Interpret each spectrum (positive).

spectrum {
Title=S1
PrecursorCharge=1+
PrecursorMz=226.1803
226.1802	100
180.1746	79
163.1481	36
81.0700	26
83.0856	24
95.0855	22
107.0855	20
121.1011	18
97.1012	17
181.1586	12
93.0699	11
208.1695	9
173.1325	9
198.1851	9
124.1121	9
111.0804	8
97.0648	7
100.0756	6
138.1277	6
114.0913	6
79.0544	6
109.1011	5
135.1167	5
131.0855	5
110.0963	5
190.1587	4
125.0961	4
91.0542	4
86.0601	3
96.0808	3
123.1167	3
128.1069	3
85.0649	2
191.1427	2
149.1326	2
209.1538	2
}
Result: Level 3: related to the [M+H-H2O]+ ion of Brassylic acid, O=C(O)CCCCCCCCCCCC(=O)O, with +HN -O (-0.9840 Da). (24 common, 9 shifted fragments) Ion formula C13H24NO2+. Likely change: O replaced by NH (such as acid to amide). The scaffold is a hypothesis. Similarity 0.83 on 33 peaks. RT = 547 s.
Assigned peaks: 226.1802 = C13H24NO2+ (precursor) | 209.1538 = C13H21O2+ (NH3 lost) | 208.1695 = C13H22NO+ (H2O lost) | 191.1427 = C13H19O+ (H2O + NH3 lost) | 190.1587 = C13H20N+ (2 H2O lost) | 181.1586 = C12H21O+ (CH3NO lost) | 180.1746 = C12H22N+ (CH2O2 lost) | 173.1325 = C13H17+ (2 H2O + NH3 lost) | 163.1481 = C12H19+ (CH5NO2 lost) | 149.1326 = C11H17+ (C2H7NO2 lost) | 138.1277 = C9H16N+ (C4H8O2 lost) | 135.1167 = C10H15+ (C3H9NO2 lost) | 131.0855 = C10H11+ (C3H13NO2 lost) | 128.1069 = C7H14NO+ (C6H10O lost) | 125.0961 = C8H13O+ | 124.1121 = C8H14N+ | 123.1167 = C9H15+ | 121.1011 = C9H13+ | 114.0913 = C6H12NO+ | 111.0804 = C7H11O+ | 110.0963 = C7H12N+ | 109.1011 = C8H13+ | 107.0855 = C8H11+ | 100.0756 = C5H10NO+ | 97.1012 = C7H13+ | 97.0648 = C6H9O+ | 96.0808 = C6H10N+ | 95.0855 = C7H11+ | 93.0699 = C7H9+ | 91.0542 = C7H7+ | 85.0649 = C5H9O+ | 83.0856 = C6H11+ | 81.0700 = C6H9+ | 79.0544 = C6H7+

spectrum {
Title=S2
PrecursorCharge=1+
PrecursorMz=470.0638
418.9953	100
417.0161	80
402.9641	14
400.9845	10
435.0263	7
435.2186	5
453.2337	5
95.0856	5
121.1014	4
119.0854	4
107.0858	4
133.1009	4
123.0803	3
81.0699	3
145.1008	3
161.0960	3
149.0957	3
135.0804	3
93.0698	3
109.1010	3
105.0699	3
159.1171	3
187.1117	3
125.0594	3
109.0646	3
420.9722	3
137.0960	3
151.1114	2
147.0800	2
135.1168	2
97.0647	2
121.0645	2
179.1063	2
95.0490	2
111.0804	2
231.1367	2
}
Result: Unknown. RT = 547 s

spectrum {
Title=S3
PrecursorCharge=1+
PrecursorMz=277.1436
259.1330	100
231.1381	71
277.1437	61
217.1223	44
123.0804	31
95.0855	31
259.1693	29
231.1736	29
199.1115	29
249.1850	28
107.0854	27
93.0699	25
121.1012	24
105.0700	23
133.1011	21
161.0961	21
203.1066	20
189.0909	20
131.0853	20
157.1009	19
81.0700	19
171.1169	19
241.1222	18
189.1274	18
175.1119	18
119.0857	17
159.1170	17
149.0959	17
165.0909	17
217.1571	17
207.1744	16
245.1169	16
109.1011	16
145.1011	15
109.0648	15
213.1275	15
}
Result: Composition C16H21O4+; not identified further. Estimated probability 0.99. RT = 548 s.
Assigned peaks: 277.1437 = C16H21O4+ (precursor) | 259.1330 = C16H19O3+ (H2O lost) | 245.1169 = C15H17O3+ (CH4O lost) | 241.1222 = C16H17O2+ (2 H2O lost) | 231.1381 = C15H19O2+ (CH2O2 lost) | 217.1223 = C14H17O2+ (C2H4O2 lost) | 213.1275 = C15H17O+ (CH2O2 + H2O lost) | 203.1066 = C13H15O2+ (C3H6O2 lost) | 199.1115 = C14H15O+ (C2H6O3 lost) | 189.1274 = C13H17O+ (C3H4O3 lost) | 189.0909 = C12H13O2+ (C4H8O2 lost) | 175.1119 = C12H15O+ | 171.1169 = C13H15+ | 165.0909 = C10H13O2+ | 161.0961 = C11H13O+ | 159.1170 = C12H15+ | 157.1009 = C12H13+ | 149.0959 = C10H13O+ | 145.1011 = C11H13+ | 133.1011 = C10H13+ | 131.0853 = C10H11+ | 123.0804 = C8H11O+ | 121.1012 = C9H13+ | 119.0857 = C9H11+ | 109.1011 = C8H13+ | 109.0648 = C7H9O+ | 107.0854 = C8H11+ | 105.0700 = C8H9+ | 95.0855 = C7H11+ | 93.0699 = C7H9+ | 81.0700 = C6H9+

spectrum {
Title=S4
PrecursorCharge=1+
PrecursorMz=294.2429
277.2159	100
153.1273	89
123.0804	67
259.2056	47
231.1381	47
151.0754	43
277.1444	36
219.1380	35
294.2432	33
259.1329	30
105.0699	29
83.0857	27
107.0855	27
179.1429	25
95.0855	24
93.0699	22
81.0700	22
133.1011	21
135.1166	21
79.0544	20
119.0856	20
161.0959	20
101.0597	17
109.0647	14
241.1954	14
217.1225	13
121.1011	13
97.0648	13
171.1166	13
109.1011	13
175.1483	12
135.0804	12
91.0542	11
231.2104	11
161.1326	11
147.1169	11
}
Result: Composition C18H32NO2+; not identified further. Estimated probability 0.97. RT = 548 s.
Assigned peaks: 294.2432 = C18H32NO2+ (precursor) | 277.2159 = C18H29O2+ (NH3 lost) | 259.2056 = C18H27O+ (H2O + NH3 lost) | 241.1954 = C18H25+ (2 H2O + NH3 lost) | 231.2104 = C17H27+ (CH5NO2 lost) | 179.1429 = C12H19O+ | 175.1483 = C13H19+ | 161.1326 = C12H17+ | 161.0959 = C11H13O+ | 153.1273 = C10H17O+ | 151.0754 = C9H11O2+ | 147.1169 = C11H15+ | 135.1166 = C10H15+ | 135.0804 = C9H11O+ | 133.1011 = C10H13+ | 123.0804 = C8H11O+ | 121.1011 = C9H13+ | 119.0856 = C9H11+ | 109.1011 = C8H13+ | 109.0647 = C7H9O+ | 107.0855 = C8H11+ | 105.0699 = C8H9+ | 101.0597 = C5H9O2+ | 97.0648 = C6H9O+ | 95.0855 = C7H11+ | 93.0699 = C7H9+ | 91.0542 = C7H7+ | 83.0857 = C6H11+ | 81.0700 = C6H9+ | 79.0544 = C6H7+

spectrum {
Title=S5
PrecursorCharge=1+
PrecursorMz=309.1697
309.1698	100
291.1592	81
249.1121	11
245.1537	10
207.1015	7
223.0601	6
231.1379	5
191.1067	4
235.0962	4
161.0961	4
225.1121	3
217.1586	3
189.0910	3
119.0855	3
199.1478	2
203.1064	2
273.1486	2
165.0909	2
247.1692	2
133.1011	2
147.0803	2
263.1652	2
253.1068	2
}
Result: Likely formula C17H24O5 ([M+H]+, ion C17H25O5+). Estimated probability 0.98. RT = 551 s.
Assigned peaks: 309.1698 = C17H25O5+ (precursor) | 291.1592 = C17H23O4+ (H2O lost) | 249.1121 = C14H17O4+ (C3H8O lost) | 245.1537 = C16H21O2+ (CH2O2 + H2O lost) | 235.0962 = C13H15O4+ (C4H10O lost) | 231.1379 = C15H19O2+ (C2H6O3 lost) | 225.1121 = C12H17O4+ (C5H8O lost) | 223.0601 = C11H11O5+ (C6H14 lost) | 217.1586 = C15H21O+ (C2H4O4 lost) | 207.1015 = C12H15O3+ | 191.1067 = C12H15O2+ | 161.0961 = C11H13O+

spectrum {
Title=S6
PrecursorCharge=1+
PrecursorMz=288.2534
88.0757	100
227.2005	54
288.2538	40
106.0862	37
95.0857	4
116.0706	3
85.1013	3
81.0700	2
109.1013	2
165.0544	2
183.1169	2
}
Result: [M+H]+ of Lauryl diethanolamide (C16H33NO3); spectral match. CCCCCCCCCCCC(=O)N(CCO)CCO The spectrum does not place double bonds or branches. (Lipids and lipid-like molecules > Fatty Acyls). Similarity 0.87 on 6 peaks. RT = 552 s.
Assigned peaks: 288.2538 = C16H34NO3+ (precursor) | 227.2005 = C14H27O2+ (C2H7NO lost) | 109.1013 = C8H13+ | 106.0862 = C4H12NO2+ | 95.0857 = C7H11+ | 88.0757 = C4H10NO+ | 85.1013 = C6H13+ | 81.0700 = C6H9+

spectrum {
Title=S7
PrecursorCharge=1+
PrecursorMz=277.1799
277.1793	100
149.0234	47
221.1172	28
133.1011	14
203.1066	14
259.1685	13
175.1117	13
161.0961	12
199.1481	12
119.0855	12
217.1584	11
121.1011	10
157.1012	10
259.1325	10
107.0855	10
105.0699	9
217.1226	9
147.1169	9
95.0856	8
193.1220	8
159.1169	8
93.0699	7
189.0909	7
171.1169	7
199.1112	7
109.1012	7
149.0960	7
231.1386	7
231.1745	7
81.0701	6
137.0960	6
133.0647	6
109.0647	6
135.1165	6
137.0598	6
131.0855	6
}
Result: Composition C17H25O3+; not identified further. Estimated probability 1.00. RT = 552 s.
Assigned peaks: 277.1793 = C17H25O3+ (precursor) | 259.1685 = C17H23O2+ (H2O lost) | 231.1745 = C16H23O+ (CH2O2 lost) | 231.1386 = C15H19O2+ (C2H6O lost) | 221.1172 = C13H17O3+ (C4H8 lost) | 217.1584 = C15H21O+ (C2H4O2 lost) | 217.1226 = C14H17O2+ (C3H8O lost) | 203.1066 = C13H15O2+ (C4H10O lost) | 199.1481 = C15H19+ (C2H6O3 lost) | 199.1112 = C14H15O+ (C3H10O2 lost) | 193.1220 = C12H17O2+ (C5H8O lost) | 189.0909 = C12H13O2+ (C5H12O lost) | 175.1117 = C12H15O+ | 171.1169 = C13H15+ | 161.0961 = C11H13O+ | 159.1169 = C12H15+ | 157.1012 = C12H13+ | 149.0960 = C10H13O+ | 149.0234 = C8H5O3+ | 147.1169 = C11H15+ | 137.0960 = C9H13O+ | 137.0598 = C8H9O2+ | 135.1165 = C10H15+ | 133.1011 = C10H13+ | 133.0647 = C9H9O+ | 131.0855 = C10H11+ | 121.1011 = C9H13+ | 119.0855 = C9H11+ | 109.1012 = C8H13+ | 109.0647 = C7H9O+ | 107.0855 = C8H11+ | 105.0699 = C8H9+ | 95.0856 = C7H11+ | 93.0699 = C7H9+ | 81.0701 = C6H9+

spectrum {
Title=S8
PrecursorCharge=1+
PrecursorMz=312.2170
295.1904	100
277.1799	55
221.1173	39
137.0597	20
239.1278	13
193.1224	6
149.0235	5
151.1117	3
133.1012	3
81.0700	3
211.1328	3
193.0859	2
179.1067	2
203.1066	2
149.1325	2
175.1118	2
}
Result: Likely formula C17H26O4 ([M+NH4]+, ion C17H30NO4+). Estimated probability 0.99. RT = 553 s.
Assigned peaks: 295.1904 = C17H27O4+ (NH3 lost) | 277.1799 = C17H25O3+ (H2O + NH3 lost) | 239.1278 = C13H19O4+ (C4H11N lost) | 193.1224 = C12H17O2+ | 149.0235 = C8H5O3+ | 137.0597 = C8H9O2+

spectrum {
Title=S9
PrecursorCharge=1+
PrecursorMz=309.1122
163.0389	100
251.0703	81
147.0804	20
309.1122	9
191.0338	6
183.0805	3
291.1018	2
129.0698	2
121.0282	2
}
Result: Likely formula C19H16O4 ([M+H]+, ion C19H17O4+). Class: Coumarins and derivatives. Estimated probability 1.00. RT = 553 s.
Assigned peaks: 309.1122 = C19H17O4+ (precursor) | 251.0703 = C16H11O3+ (C3H6O lost) | 191.0338 = C10H7O4+ | 163.0389 = C9H7O3+ | 147.0804 = C10H11O+

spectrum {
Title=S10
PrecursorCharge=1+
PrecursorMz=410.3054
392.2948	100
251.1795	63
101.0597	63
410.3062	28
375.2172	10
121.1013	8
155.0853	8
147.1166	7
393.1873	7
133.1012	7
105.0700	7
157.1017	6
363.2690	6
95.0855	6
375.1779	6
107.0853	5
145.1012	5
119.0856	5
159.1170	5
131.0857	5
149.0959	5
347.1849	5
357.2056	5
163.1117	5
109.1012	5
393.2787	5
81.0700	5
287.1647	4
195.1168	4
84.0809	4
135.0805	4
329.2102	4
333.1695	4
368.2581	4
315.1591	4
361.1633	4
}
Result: Composition C27H40NO2+; not identified further. Estimated probability 0.99. RT = 553 s.
Assigned peaks: 410.3062 = C27H40NO2+ (precursor) | 393.2787 = C27H37O2+ (NH3 lost) | 392.2948 = C27H38NO+ (H2O lost) | 363.2690 = C26H35O+ (CH5NO lost) | 251.1795 = C19H23+ | 195.1168 = C15H15+ | 163.1117 = C11H15O+ | 159.1170 = C12H15+ | 157.1017 = C12H13+ | 155.0853 = C12H11+ | 149.0959 = C10H13O+ | 147.1166 = C11H15+ | 145.1012 = C11H13+ | 133.1012 = C10H13+ | 131.0857 = C10H11+ | 121.1013 = C9H13+ | 119.0856 = C9H11+ | 109.1012 = C8H13+ | 107.0853 = C8H11+ | 105.0700 = C8H9+ | 101.0597 = C5H9O2+ | 95.0855 = C7H11+ | 81.0700 = C6H9+

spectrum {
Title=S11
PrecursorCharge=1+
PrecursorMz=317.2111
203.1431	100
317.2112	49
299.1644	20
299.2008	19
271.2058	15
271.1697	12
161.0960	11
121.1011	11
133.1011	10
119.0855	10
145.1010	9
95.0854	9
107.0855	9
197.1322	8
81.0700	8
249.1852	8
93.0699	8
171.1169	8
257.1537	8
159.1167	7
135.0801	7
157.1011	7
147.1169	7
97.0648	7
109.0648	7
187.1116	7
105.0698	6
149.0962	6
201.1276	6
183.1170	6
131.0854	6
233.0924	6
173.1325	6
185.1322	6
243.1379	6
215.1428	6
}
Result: Composition C20H29O3+; not identified further. Estimated probability 1.00. RT = 553 s.
Assigned peaks: 317.2112 = C20H29O3+ (precursor) | 299.2008 = C20H27O2+ (H2O lost) | 271.2058 = C19H27O+ (CH2O2 lost) | 271.1697 = C18H23O2+ (C2H6O lost) | 257.1537 = C17H21O2+ (C3H8O lost) | 249.1852 = C16H25O2+ (C4H4O lost) | 243.1379 = C16H19O2+ (C4H10O lost) | 215.1428 = C15H19O+ | 203.1431 = C14H19O+ | 201.1276 = C14H17O+ | 197.1322 = C15H17+ | 187.1116 = C13H15O+ | 185.1322 = C14H17+ | 183.1170 = C14H15+ | 173.1325 = C13H17+ | 171.1169 = C13H15+ | 161.0960 = C11H13O+ | 159.1167 = C12H15+ | 157.1011 = C12H13+ | 149.0962 = C10H13O+ | 147.1169 = C11H15+ | 145.1010 = C11H13+ | 135.0801 = C9H11O+ | 133.1011 = C10H13+ | 131.0854 = C10H11+ | 121.1011 = C9H13+ | 119.0855 = C9H11+ | 109.0648 = C7H9O+ | 107.0855 = C8H11+ | 105.0698 = C8H9+ | 97.0648 = C6H9O+ | 95.0854 = C7H11+ | 93.0699 = C7H9+ | 81.0700 = C6H9+

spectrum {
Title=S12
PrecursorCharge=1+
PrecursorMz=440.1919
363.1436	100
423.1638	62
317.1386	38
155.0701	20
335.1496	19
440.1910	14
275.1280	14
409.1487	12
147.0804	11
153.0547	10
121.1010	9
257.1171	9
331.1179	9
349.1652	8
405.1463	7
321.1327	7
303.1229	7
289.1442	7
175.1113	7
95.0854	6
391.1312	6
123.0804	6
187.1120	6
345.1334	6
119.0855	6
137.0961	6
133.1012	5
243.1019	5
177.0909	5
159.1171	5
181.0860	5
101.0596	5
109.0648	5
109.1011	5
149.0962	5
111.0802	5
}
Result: Likely formula C21H26O9 ([M+NH4]+, ion C21H30NO9+). Estimated probability 0.99. RT = 556 s.
Assigned peaks: 440.1910 = C21H30NO9+ (precursor) | 423.1638 = C21H27O9+ (NH3 lost) | 409.1487 = C20H25O9+ (CH5N lost) | 363.1436 = C19H23O7+ (C2H7NO2 lost) | 349.1652 = C19H25O6+ (C2H5NO3 lost) | 345.1334 = C19H21O6+ (C2H9NO3 lost) | 335.1496 = C18H23O6+ | 331.1179 = C18H19O6+ | 321.1327 = C17H21O6+ | 317.1386 = C18H21O5+ | 303.1229 = C17H19O5+ | 289.1442 = C17H21O4+ | 275.1280 = C16H19O4+ | 257.1171 = C16H17O3+ | 243.1019 = C15H15O3+ | 187.1120 = C13H15O+ | 181.0860 = C10H13O3+ | 177.0909 = C11H13O2+ | 175.1113 = C12H15O+ | 159.1171 = C12H15+ | 155.0701 = C8H11O3+ | 153.0547 = C8H9O3+ | 149.0962 = C10H13O+ | 147.0804 = C10H11O+ | 137.0961 = C9H13O+ | 133.1012 = C10H13+ | 123.0804 = C8H11O+ | 121.1010 = C9H13+ | 119.0855 = C9H11+ | 111.0802 = C7H11O+ | 109.1011 = C8H13+ | 109.0648 = C7H9O+ | 101.0596 = C5H9O2+ | 95.0854 = C7H11+
Ranked candidates for C21H26O9 [M+NH4]+: 26% COC1C(=O)OC2OC34C(=O)OC5CC(C(C)(C)C)C21C53CC1OC(=O)C(C)C14O | 74% none of these

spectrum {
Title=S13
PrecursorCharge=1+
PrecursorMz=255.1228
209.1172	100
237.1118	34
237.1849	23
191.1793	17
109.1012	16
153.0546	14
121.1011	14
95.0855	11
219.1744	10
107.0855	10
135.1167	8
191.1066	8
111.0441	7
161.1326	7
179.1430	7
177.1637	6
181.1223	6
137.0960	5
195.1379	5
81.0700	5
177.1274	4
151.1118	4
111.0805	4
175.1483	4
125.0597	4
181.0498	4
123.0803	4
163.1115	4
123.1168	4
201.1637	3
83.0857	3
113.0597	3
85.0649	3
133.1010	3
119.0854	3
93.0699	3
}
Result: Likely formula C13H18O5 ([M+H]+, ion C13H19O5+). Estimated probability 0.99. RT = 557 s.
Assigned peaks: 237.1118 = C13H17O4+ (H2O lost) | 209.1172 = C12H17O3+ (CH2O2 lost) | 191.1066 = C12H15O2+ (CH2O2 + H2O lost) | 181.1223 = C11H17O2+ (C2H2O3 lost) | 177.1274 = C12H17O+ (CH2O4 lost) | 153.0546 = C8H9O3+ | 151.1118 = C10H15O+ | 137.0960 = C9H13O+ | 135.1167 = C10H15+ | 125.0597 = C7H9O2+ | 121.1011 = C9H13+ | 111.0805 = C7H11O+ | 111.0441 = C6H7O2+ | 109.1012 = C8H13+ | 107.0855 = C8H11+ | 95.0855 = C7H11+ | 81.0700 = C6H9+

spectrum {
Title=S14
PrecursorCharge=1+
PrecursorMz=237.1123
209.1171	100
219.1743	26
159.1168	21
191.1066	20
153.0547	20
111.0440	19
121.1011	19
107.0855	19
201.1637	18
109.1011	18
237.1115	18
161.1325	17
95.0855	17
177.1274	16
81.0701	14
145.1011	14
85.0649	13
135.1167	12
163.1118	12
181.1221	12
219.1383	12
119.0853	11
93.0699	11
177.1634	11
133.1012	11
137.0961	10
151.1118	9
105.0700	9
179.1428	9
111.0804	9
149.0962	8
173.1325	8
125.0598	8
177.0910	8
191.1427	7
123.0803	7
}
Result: Composition C13H17O4+; not identified further. Estimated probability 0.99. RT = 557 s.
Assigned peaks: 237.1115 = C13H17O4+ (precursor) | 209.1171 = C12H17O3+ (CO lost) | 191.1066 = C12H15O2+ (CH2O2 lost) | 181.1221 = C11H17O2+ (C2O2 lost) | 177.0910 = C11H13O2+ (C2H4O2 lost) | 163.1118 = C11H15O+ (C2H2O3 lost) | 159.1168 = C12H15+ (CH2O4 lost) | 153.0547 = C8H9O3+ (C5H8O lost) | 151.1118 = C10H15O+ (C3H2O3 lost) | 149.0962 = C10H13O+ (C3H4O3 lost) | 145.1011 = C11H13+ (C2H4O4 lost) | 137.0961 = C9H13O+ | 135.1167 = C10H15+ | 133.1012 = C10H13+ | 125.0598 = C7H9O2+ | 123.0803 = C8H11O+ | 121.1011 = C9H13+ | 119.0853 = C9H11+ | 111.0804 = C7H11O+ | 111.0440 = C6H7O2+ | 109.1011 = C8H13+ | 107.0855 = C8H11+ | 105.0700 = C8H9+ | 95.0855 = C7H11+ | 93.0699 = C7H9+ | 85.0649 = C5H9O+ | 81.0701 = C6H9+

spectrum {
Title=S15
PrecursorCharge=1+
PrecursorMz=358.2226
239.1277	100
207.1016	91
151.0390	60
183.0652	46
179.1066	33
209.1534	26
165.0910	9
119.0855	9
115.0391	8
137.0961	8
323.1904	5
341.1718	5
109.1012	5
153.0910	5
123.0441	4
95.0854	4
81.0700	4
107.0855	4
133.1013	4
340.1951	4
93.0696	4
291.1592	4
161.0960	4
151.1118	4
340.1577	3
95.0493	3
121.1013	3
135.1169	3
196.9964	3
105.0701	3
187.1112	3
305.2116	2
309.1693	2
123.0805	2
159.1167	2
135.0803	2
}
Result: Likely formula C18H28O6 ([M+NH4]+, ion C18H32NO6+). Estimated probability 0.97. RT = 558 s.
Assigned peaks: 239.1277 = C13H19O4+ | 209.1534 = C13H21O2+ | 183.0652 = C9H11O4+ | 179.1066 = C11H15O2+ | 165.0910 = C10H13O2+ | 153.0910 = C9H13O2+ | 151.0390 = C8H7O3+ | 137.0961 = C9H13O+ | 123.0441 = C7H7O2+ | 119.0855 = C9H11+ | 115.0391 = C5H7O3+ | 109.1012 = C8H13+ | 95.0854 = C7H11+ | 81.0700 = C6H9+

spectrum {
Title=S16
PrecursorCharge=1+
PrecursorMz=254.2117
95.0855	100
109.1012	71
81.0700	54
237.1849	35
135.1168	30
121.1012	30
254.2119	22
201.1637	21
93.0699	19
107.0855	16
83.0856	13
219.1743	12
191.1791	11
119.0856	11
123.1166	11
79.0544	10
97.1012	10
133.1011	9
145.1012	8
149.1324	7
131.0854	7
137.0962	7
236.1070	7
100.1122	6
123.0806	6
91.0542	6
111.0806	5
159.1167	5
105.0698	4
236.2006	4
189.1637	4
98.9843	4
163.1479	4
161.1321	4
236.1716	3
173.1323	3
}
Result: Composition C15H28NO2+; not identified further. Estimated probability 0.97. RT = 559 s.
Assigned peaks: 254.2119 = C15H28NO2+ (precursor) | 237.1849 = C15H25O2+ (NH3 lost) | 219.1743 = C15H23O+ (H2O + NH3 lost) | 201.1637 = C15H21+ (2 H2O + NH3 lost) | 191.1791 = C14H23+ (CH5NO2 lost) | 159.1167 = C12H15+ (C3H13NO2 lost) | 149.1324 = C11H17+ | 137.0962 = C9H13O+ | 135.1168 = C10H15+ | 133.1011 = C10H13+ | 131.0854 = C10H11+ | 123.1166 = C9H15+ | 123.0806 = C8H11O+ | 121.1012 = C9H13+ | 119.0856 = C9H11+ | 111.0806 = C7H11O+ | 109.1012 = C8H13+ | 107.0855 = C8H11+ | 105.0698 = C8H9+ | 100.1122 = C6H14N+ | 97.1012 = C7H13+ | 95.0855 = C7H11+ | 93.0699 = C7H9+ | 91.0542 = C7H7+ | 83.0856 = C6H11+ | 81.0700 = C6H9+ | 79.0544 = C6H7+

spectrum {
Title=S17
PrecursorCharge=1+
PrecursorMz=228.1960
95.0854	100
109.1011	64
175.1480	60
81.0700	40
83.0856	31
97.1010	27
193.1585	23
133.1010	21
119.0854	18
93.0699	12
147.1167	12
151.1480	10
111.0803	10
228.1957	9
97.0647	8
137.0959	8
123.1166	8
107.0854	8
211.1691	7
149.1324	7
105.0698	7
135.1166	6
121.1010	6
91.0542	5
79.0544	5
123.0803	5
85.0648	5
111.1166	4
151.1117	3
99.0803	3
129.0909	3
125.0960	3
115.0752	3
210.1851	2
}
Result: Composition C13H26NO2+; not identified further. Class: Fatty Acyls. Estimated probability 1.00. RT = 561 s.
Assigned peaks: 228.1957 = C13H26NO2+ (precursor) | 211.1691 = C13H23O2+ (NH3 lost) | 193.1585 = C13H21O+ (H2O + NH3 lost) | 175.1480 = C13H19+ (2 H2O + NH3 lost) | 151.1480 = C11H19+ (C2H7NO2 lost) | 149.1324 = C11H17+ (C2H9NO2 lost) | 147.1167 = C11H15+ (C2H11NO2 lost) | 135.1166 = C10H15+ (C3H11NO2 lost) | 133.1010 = C10H13+ (C3H13NO2 lost) | 123.1166 = C9H15+ | 123.0803 = C8H11O+ | 121.1010 = C9H13+ | 119.0854 = C9H11+ | 111.1166 = C8H15+ | 111.0803 = C7H11O+ | 109.1011 = C8H13+ | 107.0854 = C8H11+ | 105.0698 = C8H9+ | 97.1010 = C7H13+ | 97.0647 = C6H9O+ | 95.0854 = C7H11+ | 93.0699 = C7H9+ | 91.0542 = C7H7+ | 85.0648 = C5H9O+ | 83.0856 = C6H11+ | 81.0700 = C6H9+ | 79.0544 = C6H7+

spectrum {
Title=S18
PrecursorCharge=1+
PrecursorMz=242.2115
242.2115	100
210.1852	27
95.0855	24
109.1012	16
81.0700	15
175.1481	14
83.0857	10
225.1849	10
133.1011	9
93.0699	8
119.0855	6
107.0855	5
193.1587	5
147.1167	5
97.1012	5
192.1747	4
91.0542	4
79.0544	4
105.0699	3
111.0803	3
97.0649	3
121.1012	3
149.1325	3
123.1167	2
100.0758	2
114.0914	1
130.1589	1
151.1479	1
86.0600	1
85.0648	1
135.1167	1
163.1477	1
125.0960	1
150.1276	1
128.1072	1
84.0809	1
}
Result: Composition C14H28NO2+; not identified further. Estimated probability 1.00. RT = 563 s.
Assigned peaks: 242.2115 = C14H28NO2+ (precursor) | 225.1849 = C14H25O2+ (NH3 lost) | 210.1852 = C13H24NO+ (CH4O lost) | 193.1587 = C13H21O+ (CH7NO lost) | 192.1747 = C13H22N+ (CH6O2 lost) | 175.1481 = C13H19+ (CH9NO2 lost) | 151.1479 = C11H19+ (C3H9NO2 lost) | 149.1325 = C11H17+ (C3H11NO2 lost) | 147.1167 = C11H15+ (C3H13NO2 lost) | 133.1011 = C10H13+ | 130.1589 = C8H20N+ | 123.1167 = C9H15+ | 121.1012 = C9H13+ | 119.0855 = C9H11+ | 114.0914 = C6H12NO+ | 111.0803 = C7H11O+ | 109.1012 = C8H13+ | 107.0855 = C8H11+ | 105.0699 = C8H9+ | 100.0758 = C5H10NO+ | 97.1012 = C7H13+ | 97.0649 = C6H9O+ | 95.0855 = C7H11+ | 93.0699 = C7H9+ | 91.0542 = C7H7+ | 86.0600 = C4H8NO+ | 85.0648 = C5H9O+ | 83.0857 = C6H11+ | 81.0700 = C6H9+ | 79.0544 = C6H7+

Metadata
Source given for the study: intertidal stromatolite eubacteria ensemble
Instrument: Q Exactive
Site: S1
Method: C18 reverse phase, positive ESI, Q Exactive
Setting: stromatolite barrage pool
Material: pool water (dissolved organic matter)
Study: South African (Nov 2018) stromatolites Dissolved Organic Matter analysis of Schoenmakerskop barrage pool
